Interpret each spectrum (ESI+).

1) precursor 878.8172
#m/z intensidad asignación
265.2531 4
551.5040 8 C35H67O4+
577.5186 98 C37H69O4+
579.5338 87 C37H71O4+
605.5501 100 C39H73O4+
861.7911 5 C55H105O6+ (NH3 lost)
876.0070 4
878.8171 96 C55H108NO6+ (precursor)
Assignment: Lipid: TG 52:1 (C55H104O6, [M+NH4]+). RT 10.8 min.

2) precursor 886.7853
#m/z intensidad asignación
575.5002 2 C37H67O4+
587.5042 19 C38H67O4+
589.5192 26 C38H69O4+
591.5344 3 C38H71O4+
599.5026 10 C39H67O4+
601.5192 18 C39H69O4+
603.5334 2 C39H71O4+
613.5212 2 C40H69O4+
869.7587 10 C56H101O6+ (NH3 lost)
886.7856 100 C56H104NO6+ (precursor)
Assignment: Level 3: TG 53:4 | C56H100O6 | [M+NH4]+. RT 10.4 min.

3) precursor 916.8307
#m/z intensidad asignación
601.5195 7 C39H69O4+
603.5312 18 C39H71O4+
605.5542 1
615.5394 4
617.5516 33 C40H73O4+
619.5640 10 C40H75O4+
881.7953 1 C58H105O5+ (H2O + NH3 lost)
899.7980 3
899.8583 1
916.8325 100 C58H110NO6+ (precursor)
Assignment: triacylglycerol; TG 55:3; C58H106O6; [M+NH4]+. RT 10.8 min.

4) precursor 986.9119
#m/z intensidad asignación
601.5215 15 C39H69O4+
603.5391 2
629.5483 2 C41H73O4+
685.6089 2 C45H81O4+
687.6280 19 C45H83O4+
689.6447 14 C45H85O4+
715.6671 1
968.9705 1
969.8795 5 C63H117O6+ (NH3 lost)
986.9109 100 C63H120NO6+ (precursor)
Assignment: Level 3: TG 60:3 | C63H116O6 | [M+NH4]+. Sum composition; the individual chains are not resolved. RT 11.3 min.

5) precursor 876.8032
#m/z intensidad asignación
265.2521 6 C18H33O+
575.5020 34 C37H67O4+
577.5172 100 C37H69O4+
579.0977 4
579.5300 25 C37H71O4+
603.5327 81 C39H71O4+
605.5453 16 C39H73O4+
859.7757 14 C55H103O6+ (NH3 lost)
874.0025 4
876.8000 58 C55H106NO6+ (precursor)
Assignment: [M+NH4]+ of TG 52:2, C55H102O6 (rule-based lipid annotation). RT 10.6 min.

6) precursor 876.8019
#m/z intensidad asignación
575.5010 4 C37H67O4+
576.5008 2 C36H66NO4+
577.5175 43 C37H69O4+
578.5242 2
579.5227 3
603.5317 26 C39H71O4+
605.5407 2
690.6413 3 C44H84NO4+ (C11H22O2 lost)
691.6517 18
876.7998 100 C55H106NO6+ (precursor)
Assignment: Level 3: TG 52:2 | C55H102O6 | [M+NH4]+. RT 12.0 min.

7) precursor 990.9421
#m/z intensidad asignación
577.5220 1
605.5509 17 C39H73O4+
633.5806 3 C41H77O4+
661.6112 3 C43H81O4+
663.6345 1
689.6439 19 C45H85O4+
691.6604 17 C45H87O4+
717.6742 3 C47H89O4+
905.7433 1
990.9386 100 C63H124NO6+ (precursor)
Assignment: triacylglycerol; TG 60:1; C63H120O6; [M+NH4]+. RT 11.8 min.

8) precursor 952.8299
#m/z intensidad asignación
315.2678 1 C22H35O+
603.5347 18 C39H71O4+
605.5511 3 C39H73O4+
631.5698 2
651.5342 5 C43H71O4+
653.5524 22 C43H73O4+
655.5660 3 C43H75O4+
917.7896 1 C61H105O5+ (H2O + NH3 lost)
935.8062 15 C61H107O6+ (NH3 lost)
952.8348 100 C61H110NO6+ (precursor)
Assignment: triacylglycerol; TG 58:6; C61H106O6; [M+NH4]+. RT 10.6 min.

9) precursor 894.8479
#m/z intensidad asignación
579.5340 31 C37H71O4+
607.5656 66 C39H75O4+
894.8478 100 C56H112NO6+ (precursor)
Assignment: [M+NH4]+ of TG 53:0, C56H108O6 (rule-based lipid annotation). RT 11.2 min.

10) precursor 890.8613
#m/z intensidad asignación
565.5530 12 C37H73O3+
575.5016 21
589.5508 20 C39H73O3+
591.5693 100 C39H75O3+
593.5861 98 C39H77O3+
603.5336 23
617.5861 87 C41H77O3+
619.6010 31 C41H79O3+
803.5601 13
873.8292 22 C57H109O5+ (NH3 lost)
Assignment: Tentative composition C57H112NO5+. RT 11.2 min.

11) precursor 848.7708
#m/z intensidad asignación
263.2366 6 C18H31O+
547.4719 6 C35H63O4+
549.4856 68 C35H65O4+
551.5013 49 C35H67O4+
575.5013 100 C37H67O4+
577.5154 67 C37H69O4+
603.5330 34 C39H71O4+
831.7438 15 C53H99O6+ (NH3 lost)
846.0595 6
848.7687 56 C53H102NO6+ (precursor)
Assignment: Level 3: TG 50:2 | C53H98O6 | [M+NH4]+. RT 10.3 min.

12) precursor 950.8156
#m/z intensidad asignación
577.5168 2 C37H69O4+
601.5185 5 C39H69O4+
603.5340 11 C39H71O4+
629.5467 6 C41H73O4+
649.5229 2 C39H71NO6+•
651.5343 16 C43H71O4+
653.5524 6 C43H73O4+
677.5463 2 C45H73O4+
933.7922 13 C61H105O6+ (NH3 lost)
950.8168 100 C61H108NO6+ (precursor)
Assignment: [M+NH4]+ of TG 58:7, C61H104O6 (rule-based lipid annotation). RT 10.4 min.

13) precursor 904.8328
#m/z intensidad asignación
575.5032 3
577.5191 7 C37H69O4+
603.5334 76 C39H71O4+
605.5485 90 C39H73O4+
607.5646 14 C39H75O4+
631.5637 9 C41H75O4+
887.8062 5 C57H107O6+ (NH3 lost)
904.8314 100 C57H110NO6+ (precursor)
Assignment: Level 3: TG 54:2 | C57H106O6 | [M+NH4]+. RT 10.9 min.

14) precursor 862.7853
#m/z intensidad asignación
561.4883 3 C36H65O4+
563.5026 25 C36H67O4+
565.5177 16 C36H69O4+
575.5017 21 C37H67O4+
577.5186 17 C37H69O4+
589.5189 33 C38H69O4+
591.5317 6 C38H71O4+
603.5322 8 C39H71O4+
845.7626 2 C54H101O6+ (NH3 lost)
862.7855 100 C54H104NO6+ (precursor)
Assignment: [M+NH4]+ of TG 51:2, C54H100O6 (rule-based lipid annotation). RT 10.5 min.

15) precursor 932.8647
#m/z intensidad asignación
575.5008 5 C37H67O4+
577.5223 1
603.5362 17 C39H71O4+
605.5503 9 C39H73O4+
631.5656 15 C41H75O4+
633.5815 23 C41H77O4+
635.5958 7 C41H79O4+
659.6006 6
661.6165 2
932.8648 100 C59H114NO6+ (precursor)
Assignment: The ion is C59H114NO6+. Class: Glycerolipids. RT 11.1 min.

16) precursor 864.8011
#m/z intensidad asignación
551.5053 3 C35H67O4+
563.5047 7 C36H67O4+
565.5190 23 C36H69O4+
577.5212 29 C37H69O4+
579.5396 3
591.5344 37 C38H71O4+
593.5469 2 C38H73O4+
605.5525 2 C39H73O4+
864.8019 100 C54H106NO6+ (precursor)
Assignment: triacylglycerol; TG 51:1; C54H102O6; [M+NH4]+. RT 10.7 min.

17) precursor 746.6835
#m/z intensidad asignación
184.0730 8
369.3509 100 C27H45+
605.5482 18 C42H71NO+•
746.6805 65 C51H88NO2+ (precursor)
Assignment: CE 24:4, C51H84O2, [M+NH4]+; cholesteryl ester by its class-specific fragments. RT 11.1 min.

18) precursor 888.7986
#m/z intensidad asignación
575.5052 6 C37H67O4+
587.5046 3 C38H67O4+
589.5203 36 C38H69O4+
591.5358 22 C38H71O4+
601.5217 19
603.5375 13
615.5311 7 C40H71O4+
617.5484 2 C40H73O4+
871.7808 5
888.8041 100 C56H106NO6+ (precursor)
Assignment: Level 3: TG 53:3 | C56H102O6 | [M+NH4]+. RT 10.6 min.

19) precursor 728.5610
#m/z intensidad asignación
337.2722 2
339.2879 50 C21H39O3+
390.2741 28 C20H41NO4P+
710.5434 2 C41H77NO6P+ (H2O lost)
728.5581 100 C41H79NO7P+ (precursor)
Assignment: C41H79NO7P+; most likely C41H78NO7P as [M+H]+. No structure assigned. Class: Glycerophospholipids. RT 10.7 min.

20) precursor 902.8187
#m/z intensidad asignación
575.5021 9 C37H67O4+
577.5181 8 C37H69O4+
601.5162 38 C39H69O4+
603.5316 100 C39H71O4+
604.5681 8 C39H74NO3+
605.3311 8
605.5430 29
629.5490 14 C41H73O4+
885.7881 33 C57H105O6+ (NH3 lost)
902.8140 67 C57H108NO6+ (precursor)
Assignment: triacylglycerol; TG 54:3; C57H104O6; [M+NH4]+. RT 10.6 min.

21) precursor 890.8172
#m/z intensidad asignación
575.5029 4 C37H67O4+
577.5189 9 C37H69O4+
589.5189 10 C38H69O4+
591.5348 42 C38H71O4+
593.5484 7 C38H73O4+
603.5345 26 C39H71O4+
605.5502 5 C39H73O4+
617.5497 12 C40H73O4+
873.7923 2 C56H105O6+ (NH3 lost)
890.8185 100 C56H108NO6+ (precursor)
Assignment: [M+NH4]+ of TG 53:2, C56H104O6 (rule-based lipid annotation). RT 10.7 min.

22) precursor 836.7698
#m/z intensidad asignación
535.4740 2 C34H63O4+
537.4858 15 C34H65O4+
549.4854 7 C35H65O4+
551.5027 12 C35H67O4+
563.4995 39 C36H67O4+
565.5013 1
565.5229 3
577.5177 15 C37H69O4+
591.5342 3 C38H71O4+
836.7677 100 C52H102NO6+ (precursor)
Assignment: Level 3: TG 49:1 | C52H98O6 | [M+NH4]+. RT 10.5 min.

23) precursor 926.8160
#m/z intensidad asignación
577.5183 17 C37H69O4+
599.5013 4 C39H67O4+
601.5178 8 C39H69O4+
603.5339 19 C39H71O4+
625.5177 4 C41H69O4+
627.5344 34 C41H71O4+
629.5495 13 C41H73O4+
653.5496 13 C43H73O4+
909.7914 24 C59H105O6+ (NH3 lost)
926.8165 100 C59H108NO6+ (precursor)
Assignment: [M+NH4]+ of TG 56:5, C59H104O6 (rule-based lipid annotation). RT 10.5 min.

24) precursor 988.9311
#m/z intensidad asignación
603.5338 17 C39H71O4+
605.5555 2
631.5577 2
659.5935 2 C43H79O4+
687.6197 4
689.6392 35 C45H85O4+
691.6607 3 C45H87O4+
715.6597 1
988.9271 100 C63H122NO6+ (precursor)
Assignment: Lipid: TG 60:2 (C63H118O6, [M+NH4]+). RT 11.5 min.

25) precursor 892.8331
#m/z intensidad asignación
577.5197 10 C37H69O4+
579.5328 2 C37H71O4+
591.5365 16 C38H71O4+
593.5499 18 C38H73O4+
605.5500 14 C39H73O4+
619.5663 13 C40H75O4+
621.5776 2 C40H77O4+
827.6600 3
857.7117 3
892.8306 100 C56H110NO6+ (precursor)
Assignment: Lipid: TG 53:1 (C56H106O6, [M+NH4]+). RT 10.9 min.

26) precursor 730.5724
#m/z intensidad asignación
294.3156 2 C20H40N+
339.2887 51 C21H39O3+
392.2902 30 C20H43NO4P+
712.5601 2
730.5744 100 C41H81NO7P+ (precursor)
Assignment: The ion is C41H81NO7P+. Class: Glycerophospholipids. RT 10.9 min.

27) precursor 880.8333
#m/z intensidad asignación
551.5006 5 C35H67O4+
579.5328 52 C37H71O4+
593.5488 12 C38H73O4+
607.5624 32 C39H75O4+
880.8295 100 C55H110NO6+ (precursor)
Assignment: Lipid: TG 52:0 (C55H106O6, [M+NH4]+). RT 11.0 min.

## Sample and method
Sample: run type: pooled QC
Title: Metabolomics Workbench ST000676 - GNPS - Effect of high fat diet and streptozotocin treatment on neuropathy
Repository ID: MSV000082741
